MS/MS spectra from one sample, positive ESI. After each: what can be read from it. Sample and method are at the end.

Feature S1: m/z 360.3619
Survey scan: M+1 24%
{"mz_values": [58.0660, 91.0547, 117.0699, 119.0857, 240.2681, 268.2993, 360.3617], "intensity_values": [282, 625, 54, 814, 74, 140, 999], "ann": ["C3H8N+", "C7H7+", "C9H9+", "C9H11+", "C16H34N+", "C18H38N+", "C25H46N+ (precursor)"]}
Call: Composition C25H46N+; not identified further. Class: Benzene and substituted derivatives. RT = 11.0 min CE 40.

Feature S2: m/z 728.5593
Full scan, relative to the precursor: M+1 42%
{"mz_values": [55.0551, 67.0550, 69.0707, 79.0545, 81.0706, 83.0861, 95.0859, 109.1013, 339.2884, 390.2766], "intensity_values": [129, 184, 171, 103, 185, 89, 144, 91, 999, 250], "ann": ["C4H7+", "C5H7+", "C5H9+", "C6H7+", "C6H9+", "C6H11+", "C7H11+", "C8H13+", "C21H39O3+", "C20H41NO4P+"]}
Call: Composition C41H79NO7P+; not identified further. Class: Glycerophospholipids. RT = 11.0 min CE 40.

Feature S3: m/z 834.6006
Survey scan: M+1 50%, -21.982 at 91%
{"mz_values": [60.0816, 71.0736, 86.0969, 98.9846, 124.9998, 184.0730], "intensity_values": [51, 42, 288, 37, 211, 999], "ann": ["C3H10N+", "", "C5H12N+", "", "C2H6O4P+", "C5H15NO4P+"]}
Call: Lipid: PC 40:6 (C48H84NO8P, [M+H]+). RT = 11.0 min CE 40.

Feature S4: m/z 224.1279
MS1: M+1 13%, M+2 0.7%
{"mz_values": [53.0395, 58.0660, 60.0817, 79.0549, 91.0546, 93.0703, 119.0492, 121.0648, 165.0545, 224.1277], "intensity_values": [46, 144, 80, 218, 170, 631, 82, 224, 334, 999], "ann": ["C4H5+", "C3H8N+", "C3H10N+", "C6H7+", "C7H7+", "C7H9+", "C8H7O+", "C8H9O+", "C9H9O3+", "C12H18NO3+ (precursor)"]}
Call: Composition C12H18NO3+; not identified further. RT = 11.0 min CE 40.
Candidates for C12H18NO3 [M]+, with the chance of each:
tyrosine betaine, C[N+](C)(C)C(Cc1ccc(O)cc1)C(=O)O 0.10
C[N+](C)(C)CC(OC(=O)O)c1ccccc1 (in silico) 0.05
something else 0.85

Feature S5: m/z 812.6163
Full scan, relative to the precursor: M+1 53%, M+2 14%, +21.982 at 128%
{"mz_values": [60.0816, 71.0736, 86.0970, 98.9845, 124.9999, 184.0731], "intensity_values": [58, 38, 279, 39, 215, 999], "ann": ["C3H10N+", "", "C5H12N+", "", "C2H6O4P+", "C5H15NO4P+"]}
Call: [M+H]+ of PC 38:3, C46H86NO8P (rule-based lipid annotation). RT = 11.0 min CE 40.

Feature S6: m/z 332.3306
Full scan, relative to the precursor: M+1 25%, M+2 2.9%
{"mz_values": [58.0660, 91.0547, 117.0700, 119.0856, 212.2369, 240.2680, 332.3303], "intensity_values": [206, 516, 46, 755, 71, 118, 999], "ann": ["C3H8N+", "C7H7+", "C9H9+", "C9H11+", "C14H30N+", "C16H34N+", "C23H42N+ (precursor)"]}
Call: Ion formula probably C23H42N+. RT = 11.0 min CE 40.
Candidates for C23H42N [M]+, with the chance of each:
dodecyl-[(4-ethylphenyl)methyl]-dimethylazanium, CCCCCCCCCCCC[N+](C)(C)Cc1ccc(CC)cc1 0.27
Benzyl-dimethyl-tetradecylammonium, CCCCCCCCCCCCCC[N+](C)(C)Cc1ccccc1 0.08
dodecyl-dimethyl-(1-phenylpropan-2-yl)azanium, CCCCCCCCCCCC[N+](C)(C)C(C)Cc1ccccc1 0.06
something else 0.59

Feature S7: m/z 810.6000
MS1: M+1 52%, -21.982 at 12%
{"mz_values": [59.0612, 60.0816, 71.0737, 86.0969, 98.9845, 124.9998, 184.0730], "intensity_values": [39, 63, 35, 292, 38, 211, 999], "ann": ["", "C3H10N+", "", "C5H12N+", "", "C2H6O4P+", "C5H15NO4P+"]}
Call: phosphatidylcholine; PC 38:4; C46H84NO8P; [M+H]+. Sum composition; the individual chains are not resolved. RT = 11.1 min CE 40.

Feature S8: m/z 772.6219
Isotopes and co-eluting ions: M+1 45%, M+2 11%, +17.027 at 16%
{"mz_values": [60.0816, 71.0736, 86.0969, 98.9845, 124.9997, 184.0730, 185.0767, 631.5557], "intensity_values": [55, 43, 268, 33, 194, 999, 38, 129], "ann": ["C3H10N+", "", "C5H12N+", "", "C2H6O4P+", "C5H15NO4P+", "", ""]}
Call: ether phosphatidylcholine; PC O-36:2; C44H86NO7P; [M+H]+. RT = 11.1 min CE 40.

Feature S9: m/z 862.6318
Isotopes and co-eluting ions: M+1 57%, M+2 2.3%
{"mz_values": [60.0816, 71.0736, 86.0970, 98.9845, 124.9998, 184.0730, 862.6289], "intensity_values": [51, 45, 289, 49, 212, 999, 35], "ann": ["C3H10N+", "", "C5H12N+", "H4O4P+", "C2H6O4P+", "C5H15NO4P+", "C50H89NO8P+ (precursor)"]}
Call: Fragments are those of a phosphatidylcholine. Mass fits PC 42:6, C50H88NO8P, as [M+H]+. RT = 11.1 min CE 40.

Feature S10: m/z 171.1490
{"mz_values": [55.0551, 72.0451, 72.0815, 89.0714, 100.1124, 128.1433, 171.1489], "intensity_values": [57, 103, 83, 90, 999, 42, 118], "ann": ["C4H7+", "C3H6NO+", "C4H10N+", "C3H9N2O+", "C6H14N+", "C8H18N+", "C9H19N2O+ (precursor)"]}
Call: Likely formula C9H18N2O ([M+H]+, ion C9H19N2O+). RT = 11.1 min CE 40.
Candidates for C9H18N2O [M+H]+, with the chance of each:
3-amino-N-cyclohexylpropanamide, NCCC(=O)NC1CCCCC1 0.04
1-Cyclohexyl-3-ethylurea, CCNC(=O)NC1CCCCC1 0.04
2-amino-N-cyclohexylpropanamide, CC(N)C(=O)NC1CCCCC1 0.03
something else 0.89

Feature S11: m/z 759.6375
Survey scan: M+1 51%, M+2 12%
{"mz_values": [60.0816, 71.0736, 86.0969, 98.9845, 124.9998, 184.0730], "intensity_values": [52, 30, 269, 33, 198, 999], "ann": ["C3H10N+", "", "C5H12N+", "", "C2H6O4P+", "C5H15NO4P+"]}
Call: [M+H]+ of SM 38:1;O2, C43H87N2O6P (rule-based lipid annotation). RT = 11.1 min CE 40.

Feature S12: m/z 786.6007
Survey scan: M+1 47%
{"mz_values": [60.0816, 71.0737, 86.0970, 98.9845, 124.9999, 184.0731], "intensity_values": [55, 37, 288, 37, 209, 999], "ann": ["C3H10N+", "", "C5H12N+", "", "C2H6O4P+", "C5H15NO4P+"]}
Call: [M+H]+ of PC 36:2, C44H84NO8P (rule-based lipid annotation). Only the total of carbons and double bonds is known. RT = 11.1 min CE 40.

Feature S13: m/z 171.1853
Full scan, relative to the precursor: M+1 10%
{"mz_values": [55.0551, 72.0451, 72.0815, 89.0714, 100.1124, 128.1433, 171.1850], "intensity_values": [53, 94, 74, 84, 999, 46, 39], "ann": ["C4H7+", "", "C4H10N+", "", "C6H14N+", "C8H18N+", "C10H23N2+ (precursor)"]}
Call: Likely formula C10H22N2 ([M+H]+, ion C10H23N2+). RT = 11.1 min CE 40.

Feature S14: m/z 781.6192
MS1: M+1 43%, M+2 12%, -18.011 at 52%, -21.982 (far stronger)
{"mz_values": [67.0549, 69.0705, 71.0736, 79.0549, 86.0970, 146.9815, 598.5538, 640.5682, 722.5453, 781.6195], "intensity_values": [114, 113, 136, 91, 654, 411, 514, 104, 999, 498], "ann": ["C5H7+", "C5H9+", "", "C6H7+", "C5H12N+", "", "C38H73NNaO2+", "", "C40H78NNaO6P+", "C43H87N2NaO6P+ (precursor)"]}
Call: Likely formula C43H87N2O6P ([M+Na]+, ion C43H87N2NaO6P+). Class: Sphingolipids. RT = 11.1 min CE 40.

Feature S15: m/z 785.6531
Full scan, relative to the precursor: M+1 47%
{"mz_values": [60.0816, 71.0737, 86.0969, 98.9846, 124.9998, 184.0730], "intensity_values": [57, 31, 294, 31, 210, 999], "ann": ["C3H10N+", "", "C5H12N+", "", "C2H6O4P+", "C5H15NO4P+"]}
Call: sphingomyelin; SM 40:2;O2; C45H89N2O6P; [M+H]+. Sum composition; the individual chains are not resolved. RT = 11.1 min CE 40.

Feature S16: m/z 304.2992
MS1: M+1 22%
{"mz_values": [58.0660, 91.0547, 119.0852, 212.2369, 304.2990], "intensity_values": [339, 886, 45, 204, 999], "ann": ["C3H8N+", "C7H7+", "C9H11+", "C14H30N+", "C21H38N+ (precursor)"]}
Call: Benzododecinium, CCCCCCCCCCCC[N+](C)(C)Cc1ccccc1 or a close isomer (C21H38N, [M]+). Class: Benzene and substituted derivatives. RT = 11.2 min CE 40.
Candidates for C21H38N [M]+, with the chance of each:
Benzododecinium, CCCCCCCCCCCC[N+](C)(C)Cc1ccccc1 0.97
something else 0.03

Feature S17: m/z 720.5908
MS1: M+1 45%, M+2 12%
{"mz_values": [60.0816, 71.0736, 86.0970, 124.9998, 184.0731], "intensity_values": [58, 35, 275, 195, 999], "ann": ["C3H10N+", "", "C5H12N+", "C2H6O4P+", "C5H15NO4P+"]}
Call: Level 3: PC O-32:0 | C40H82NO7P | [M+H]+. RT = 11.2 min CE 40.

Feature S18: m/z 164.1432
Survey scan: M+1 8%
{"mz_values": [54.9296, 102.0918, 106.0371, 119.0855, 121.0886, 131.8266, 135.1039, 148.1111, 149.1197, 164.1431], "intensity_values": [11, 11, 26, 30, 14, 9, 49, 16, 90, 999], "ann": ["", "", "", "C9H11+", "C8H11N+•", "", "C9H13N+•", "", "C10H15N+•", "C11H18N+ (precursor)"]}
Call: Likely formula C11H17N ([M+H]+, ion C11H18N+). RT = 11.2 min CE 40.

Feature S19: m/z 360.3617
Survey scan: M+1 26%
{"mz_values": [58.0660, 91.0547, 117.0701, 119.0856, 240.2682, 268.2993, 360.3616], "intensity_values": [273, 629, 46, 807, 66, 126, 999], "ann": ["C3H8N+", "C7H7+", "C9H9+", "C9H11+", "C16H34N+", "C18H38N+", "C25H46N+ (precursor)"]}
Call: Composition C25H46N+; not identified further. Class: Benzene and substituted derivatives. RT = 11.2 min CE 40.

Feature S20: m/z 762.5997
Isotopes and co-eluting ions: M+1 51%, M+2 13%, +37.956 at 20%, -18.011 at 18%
{"mz_values": [60.0816, 71.0736, 86.0969, 87.1002, 98.9845, 124.9998, 184.0730, 185.0765, 186.0773], "intensity_values": [63, 38, 305, 31, 40, 225, 999, 112, 86], "ann": ["C3H10N+", "", "C5H12N+", "", "H4O4P+", "C2H6O4P+", "C5H15NO4P+", "", ""]}
Call: PC 34:0, C42H84NO8P, [M+H]+; phosphatidylcholine by its class-specific fragments. RT = 11.3 min CE 40.

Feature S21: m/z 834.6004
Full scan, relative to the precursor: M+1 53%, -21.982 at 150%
{"mz_values": [60.0816, 71.0736, 86.0969, 98.9845, 124.9998, 184.0730, 834.5967], "intensity_values": [63, 38, 313, 38, 214, 999, 30], "ann": ["C3H10N+", "", "C5H12N+", "", "C2H6O4P+", "C5H15NO4P+", "C48H85NO8P+ (precursor)"]}
Call: [M+H]+ of PC 40:6, C48H84NO8P. RT = 11.3 min CE 40.

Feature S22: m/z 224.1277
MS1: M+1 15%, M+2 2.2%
{"mz_values": [53.0395, 58.0660, 60.0816, 79.0549, 91.0546, 93.0703, 119.0492, 121.0649, 165.0544, 224.1277], "intensity_values": [61, 133, 76, 226, 178, 641, 77, 217, 351, 999], "ann": ["C4H5+", "C3H8N+", "C3H10N+", "C6H7+", "C7H7+", "C7H9+", "C8H7O+", "C8H9O+", "C9H9O3+", "C12H18NO3+ (precursor)"]}
Call: Composition C12H18NO3+; not identified further. RT = 11.3 min CE 40.
Candidates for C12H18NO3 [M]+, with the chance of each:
tyrosine betaine, C[N+](C)(C)C(Cc1ccc(O)cc1)C(=O)O 0.10
C[N+](C)(C)CC(OC(=O)O)c1ccccc1 (in silico) 0.05
something else 0.85

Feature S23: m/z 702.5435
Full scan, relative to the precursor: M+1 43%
{"mz_values": [55.0551, 67.0550, 69.0706, 81.0706, 83.0860, 95.0858, 266.2828, 313.2726, 339.2887, 364.2608], "intensity_values": [159, 165, 225, 182, 170, 185, 117, 217, 999, 287], "ann": ["C4H7+", "C5H7+", "C5H9+", "C6H9+", "C6H11+", "C7H11+", "", "", "C21H39O3+", "C18H39NO4P+"]}
Call: [M+H]+ of PE O-34:2, C39H76NO7P. RT = 11.3 min CE 40.

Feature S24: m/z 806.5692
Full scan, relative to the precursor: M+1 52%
{"mz_values": [60.0817, 86.0970, 98.9843, 124.9998, 184.0730], "intensity_values": [62, 267, 38, 197, 999], "ann": ["C3H10N+", "C5H12N+", "", "C2H6O4P+", "C5H15NO4P+"]}
Call: Lipid: PC 38:6 (C46H80NO8P, [M+H]+). RT = 11.3 min CE 40.

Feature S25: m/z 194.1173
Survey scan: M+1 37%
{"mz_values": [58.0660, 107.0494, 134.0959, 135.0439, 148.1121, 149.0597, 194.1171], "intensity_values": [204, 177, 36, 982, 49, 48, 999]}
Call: No confident match or formula. RT = 11.3 min CE 40.

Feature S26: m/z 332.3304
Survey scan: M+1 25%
{"mz_values": [58.0660, 91.0547, 117.0701, 119.0857, 212.2370, 240.2680, 332.3304], "intensity_values": [239, 621, 57, 881, 78, 133, 999], "ann": ["C3H8N+", "C7H7+", "C9H9+", "C9H11+", "C14H30N+", "C16H34N+", "C23H42N+ (precursor)"]}
Call: Ion formula probably C23H42N+. RT = 11.3 min CE 40.
Candidates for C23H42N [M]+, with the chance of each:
dodecyl-[(4-ethylphenyl)methyl]-dimethylazanium, CCCCCCCCCCCC[N+](C)(C)Cc1ccc(CC)cc1 0.27
Benzyl-dimethyl-tetradecylammonium, CCCCCCCCCCCCCC[N+](C)(C)Cc1ccccc1 0.08
dodecyl-dimethyl-(1-phenylpropan-2-yl)azanium, CCCCCCCCCCCC[N+](C)(C)C(C)Cc1ccccc1 0.06
something else 0.59

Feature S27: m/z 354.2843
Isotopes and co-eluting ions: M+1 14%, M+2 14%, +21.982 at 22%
{"mz_values": [57.0708, 59.0500, 81.0017, 87.0445, 88.1125, 103.0757, 176.8801], "intensity_values": [46, 337, 41, 109, 68, 999, 49], "ann": ["C4H9+", "C3H7O+", "", "C4H7O2+", "", "C5H11O2+", ""]}
Call: Likely formula C17H36O6 ([M+NH4]+, ion C17H40NO6+). Class: Organooxygen compounds. RT = 11.3 min CE 40.
Candidates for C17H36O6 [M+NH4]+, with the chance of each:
CCCCOCCOCCOCOCCOCCOCCCC 0.24
something else 0.76

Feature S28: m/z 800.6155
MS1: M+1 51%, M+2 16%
{"mz_values": [60.0816, 71.0736, 86.0970, 120.9662, 124.9998, 164.0083, 184.0731], "intensity_values": [60, 30, 276, 42, 189, 35, 999], "ann": ["C3H10N+", "", "C5H12N+", "", "C2H6O4P+", "", "C5H15NO4P+"]}
Call: Composition C45H87NO8P+; not identified further. RT = 11.3 min CE 40.

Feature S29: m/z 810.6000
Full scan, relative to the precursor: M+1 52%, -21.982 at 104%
{"mz_values": [60.0816, 71.0737, 86.0970, 98.9845, 124.9999, 184.0731, 810.5948], "intensity_values": [49, 40, 271, 42, 196, 999, 32], "ann": ["C3H10N+", "", "C5H12N+", "H4O4P+", "C2H6O4P+", "C5H15NO4P+", "C46H85NO8P+ (precursor)"]}
Call: Likely formula C46H84NO8P ([M+H]+, ion C46H85NO8P+). Class: Glycerophospholipids. RT = 11.3 min CE 40.

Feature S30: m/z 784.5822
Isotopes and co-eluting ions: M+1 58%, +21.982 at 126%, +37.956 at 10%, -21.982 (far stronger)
{"mz_values": [57.0708, 71.0738, 86.0970, 124.9999, 146.9816, 184.0732, 601.5132, 643.5596, 725.5069, 784.5826], "intensity_values": [293, 192, 898, 270, 801, 999, 306, 199, 266, 400], "ann": ["C4H9+", "", "C5H12N+", "", "C2H5NaO4P+", "", "", "", "", "C42H84NNaO8P+ (precursor)"]}
Call: Composition C42H84NNaO8P+; not identified further. Class: Glycerophospholipids. RT = 11.3 min CE 40.

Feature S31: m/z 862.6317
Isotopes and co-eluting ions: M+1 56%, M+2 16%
{"mz_values": [60.0816, 71.0737, 86.0970, 98.9845, 124.9998, 184.0730, 862.6287], "intensity_values": [52, 39, 297, 40, 205, 999, 34], "ann": ["C3H10N+", "", "C5H12N+", "", "C2H6O4P+", "C5H15NO4P+", "C50H89NO8P+ (precursor)"]}
Call: [M+H]+ of PC 42:6, C50H88NO8P (rule-based lipid annotation). RT = 11.4 min CE 40.

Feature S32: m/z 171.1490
{"mz_values": [55.0552, 72.0452, 72.0815, 89.0715, 100.1125, 128.1435, 171.1491], "intensity_values": [58, 116, 79, 89, 999, 37, 121], "ann": ["C4H7+", "C3H6NO+", "C4H10N+", "C3H9N2O+", "C6H14N+", "", "C9H19N2O+ (precursor)"]}
Call: Likely formula C9H18N2O ([M+H]+, ion C9H19N2O+). RT = 11.4 min CE 40.
Candidates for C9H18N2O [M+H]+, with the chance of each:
3-amino-N-cyclohexylpropanamide, NCCC(=O)NC1CCCCC1 0.04
1-Cyclohexyl-3-ethylurea, CCNC(=O)NC1CCCCC1 0.04
2-amino-N-cyclohexylpropanamide, CC(N)C(=O)NC1CCCCC1 0.03
something else 0.89

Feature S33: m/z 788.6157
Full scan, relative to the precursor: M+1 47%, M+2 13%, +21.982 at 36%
{"mz_values": [60.0816, 71.0737, 86.0970, 98.9846, 124.9999, 184.0731], "intensity_values": [57, 38, 291, 35, 202, 999], "ann": ["C3H10N+", "", "C5H12N+", "", "C2H6O4P+", "C5H15NO4P+"]}
Call: Lipid: PC 36:1 (C44H86NO8P, [M+H]+). RT = 11.4 min CE 40.

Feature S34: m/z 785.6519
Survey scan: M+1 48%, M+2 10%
{"mz_values": [60.0817, 71.0737, 86.0970, 98.9845, 124.9999, 146.9816, 184.0731, 602.5205, 726.5120], "intensity_values": [63, 43, 335, 31, 196, 104, 999, 42, 47], "ann": ["C3H10N+", "", "C5H12N+", "", "C2H6O4P+", "", "C5H15NO4P+", "", ""]}
Call: [M+H]+ of SM 40:2;O2, C45H89N2O6P. RT = 11.4 min CE 40.

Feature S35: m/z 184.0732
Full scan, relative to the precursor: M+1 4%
{"mz_values": [60.0815, 72.0813, 86.0970, 96.0812, 98.0968, 98.9846, 113.1075, 124.9999, 139.1225, 184.0731], "intensity_values": [106, 61, 679, 57, 112, 125, 74, 541, 115, 999], "ann": ["C3H10N+", "C4H10N+", "C5H12N+", "", "", "H4O4P+", "", "C2H6O4P+", "", "C5H15NO4P+ (precursor)"]}
Call: Composition C5H15NO4P+; not identified further. May be an in-source fragment. RT = 11.4 min CE 40.

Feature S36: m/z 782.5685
{"mz_values": [57.0707, 71.0737, 86.0970, 125.0000, 146.9816, 184.0731, 355.3198, 599.5574, 641.5507, 723.5493], "intensity_values": [119, 152, 999, 183, 418, 901, 117, 400, 396, 985], "ann": ["C4H9+", "", "C5H12N+", "C2H6O4P+", "", "C5H15NO4P+", "C22H43O3+", "", "C42H73O4+", ""]}
Call: Composition C44H81NO8P+; not identified further. Class: Glycerophospholipids. RT = 11.4 min CE 40.

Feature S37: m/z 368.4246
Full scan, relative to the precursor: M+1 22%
{"mz_values": [57.0706, 58.9370, 60.0815, 88.1125, 102.1281, 200.2370, 350.1732, 368.4244], "intensity_values": [58, 22, 60, 41, 27, 44, 28, 999], "ann": ["C4H9+", "", "C3H10N+", "C5H14N+", "C6H16N+", "C13H30N+", "", "C25H54N+ (precursor)"]}
Call: Composition C25H54N+; not identified further. Class: Organonitrogen compounds. RT = 11.4 min CE 40.

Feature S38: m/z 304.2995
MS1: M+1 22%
{"mz_values": [58.0660, 69.0858, 91.0547, 119.0856, 212.2372, 304.2991], "intensity_values": [266, 41, 915, 56, 200, 999], "ann": ["C3H8N+", "", "C7H7+", "C9H11+", "C14H30N+", "C21H38N+ (precursor)"]}
Call: Benzododecinium, CCCCCCCCCCCC[N+](C)(C)Cc1ccccc1 or a close isomer (C21H38N, [M]+). Class: Benzene and substituted derivatives. RT = 11.4 min CE 40.
Candidates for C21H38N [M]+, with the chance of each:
Benzododecinium, CCCCCCCCCCCC[N+](C)(C)Cc1ccccc1 0.97
something else 0.03

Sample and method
Sample origin: Mus musculus
Acquired on: Thermo Q Exactive Plus Orbitrap
Study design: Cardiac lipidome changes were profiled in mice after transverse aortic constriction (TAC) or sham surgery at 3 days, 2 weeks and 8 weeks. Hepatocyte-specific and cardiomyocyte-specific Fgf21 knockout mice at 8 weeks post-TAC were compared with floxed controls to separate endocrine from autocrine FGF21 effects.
Treatment: sham surgery (control)
Genotype: Fgf21 floxed control (wild type)
Method: positive ion mode, reversed phase C18
Material: heart
Time: 2 weeks post-surgery
Project: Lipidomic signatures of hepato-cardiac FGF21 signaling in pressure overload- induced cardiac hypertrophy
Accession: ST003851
